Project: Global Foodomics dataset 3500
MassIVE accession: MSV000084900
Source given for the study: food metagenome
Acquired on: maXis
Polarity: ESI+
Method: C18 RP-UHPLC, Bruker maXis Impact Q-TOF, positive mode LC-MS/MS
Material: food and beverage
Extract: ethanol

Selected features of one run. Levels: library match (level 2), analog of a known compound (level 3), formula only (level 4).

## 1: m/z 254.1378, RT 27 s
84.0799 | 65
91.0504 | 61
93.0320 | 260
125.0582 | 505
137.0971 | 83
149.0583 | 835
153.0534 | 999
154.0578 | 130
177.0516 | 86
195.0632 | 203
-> Ion formula C13H20NO4+; adduct and structure open. Estimated probability 0.99.
Peak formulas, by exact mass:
- m/z 195.0632 C10H11O4+ (loss of C3H9N)
- m/z 153.0534 C8H9O3+
- m/z 149.0583 C9H9O2+
- m/z 125.0582 C7H9O2+
- m/z 93.0320 C6H5O+
- m/z 84.0799 C5H10N+

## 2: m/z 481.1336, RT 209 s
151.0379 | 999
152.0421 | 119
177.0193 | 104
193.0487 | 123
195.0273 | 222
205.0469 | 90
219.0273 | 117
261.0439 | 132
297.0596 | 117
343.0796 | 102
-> Likely formula C22H24O12 ([M+H]+, ion C22H25O12+). Estimated probability 0.94.
Peak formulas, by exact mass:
- m/z 343.0796 C18H15O7+
- m/z 261.0439 C6H13O11+
- m/z 219.0273 C11H7O5+
- m/z 205.0469 C11H9O4+
- m/z 195.0273 C9H7O5+
- m/z 193.0487 C10H9O4+
- m/z 151.0379 C8H7O3+

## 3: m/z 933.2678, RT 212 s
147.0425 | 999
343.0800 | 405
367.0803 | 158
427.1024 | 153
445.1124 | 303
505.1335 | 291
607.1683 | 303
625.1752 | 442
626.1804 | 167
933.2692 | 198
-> Level 2: C43H48O23 | [M+H]+ | C1(c2c(O)cc3oc(-c4ccc(O)c(OC)c4)cc(=O)c3c2O)OC(CO)C(O)C(OC2OC(CO)C(O)C(O)C2OC2OC(CO)C(O)C(O)C2O)C1OC(=O)C=Cc1ccc(O)cc1 Stereochemistry is not determined.
Peak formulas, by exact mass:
- m/z 625.1752 C21H37O21+
- m/z 607.1683 C21H35O20+
- m/z 505.1335 C17H29O17+
- m/z 445.1124 C15H25O15+
- m/z 427.1024 C15H23O14+
- m/z 147.0425 C9H7O2+

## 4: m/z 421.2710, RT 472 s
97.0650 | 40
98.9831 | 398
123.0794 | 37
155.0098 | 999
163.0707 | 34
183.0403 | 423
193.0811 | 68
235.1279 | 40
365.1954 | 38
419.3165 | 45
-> Ion formula C21H42O6P+; adduct and structure open. This ion alone may not settle the call. Estimated probability 0.96.
Peak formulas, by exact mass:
- m/z 183.0403 C5H12O5P+
- m/z 155.0098 C3H8O5P+
- m/z 98.9831 H4O4P+

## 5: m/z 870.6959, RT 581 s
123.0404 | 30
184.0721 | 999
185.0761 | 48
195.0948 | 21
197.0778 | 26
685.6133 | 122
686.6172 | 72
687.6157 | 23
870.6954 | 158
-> phosphatidylcholine; PC 42:2; C50H96NO8P; [M+H]+. Only the total of carbons and double bonds is known.
Peak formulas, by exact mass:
- m/z 870.6954 C50H97NO8P+ (precursor)
- m/z 184.0721 C5H15NO4P+

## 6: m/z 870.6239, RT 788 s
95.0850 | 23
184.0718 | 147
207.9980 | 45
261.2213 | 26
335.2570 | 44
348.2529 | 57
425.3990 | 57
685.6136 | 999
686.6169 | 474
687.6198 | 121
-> Likely formula C48H88NO10P ([M+H]+, ion C48H89NO10P+). Likely class: Glycerophospholipids. Estimated probability 0.93.
Peak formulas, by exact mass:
- m/z 207.9980 C5H7NO6P+
- m/z 184.0718 C5H15NO4P+

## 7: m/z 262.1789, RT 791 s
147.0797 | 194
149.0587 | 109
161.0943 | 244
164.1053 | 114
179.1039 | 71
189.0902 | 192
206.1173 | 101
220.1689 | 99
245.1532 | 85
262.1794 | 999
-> Ion formula C16H24NO2+; adduct and structure open. Estimated probability 0.98.
Peak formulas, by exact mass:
- m/z 262.1794 C16H24NO2+ (precursor)
- m/z 189.0902 C12H13O2+ (loss of C4H11N)
- m/z 179.1039 C11H15O2+ (loss of C5H9N)
- m/z 164.1053 C10H14NO+ (loss of C6H10O)
- m/z 161.0943 C11H13O+
- m/z 149.0587 C9H9O2+
- m/z 147.0797 C10H11O+
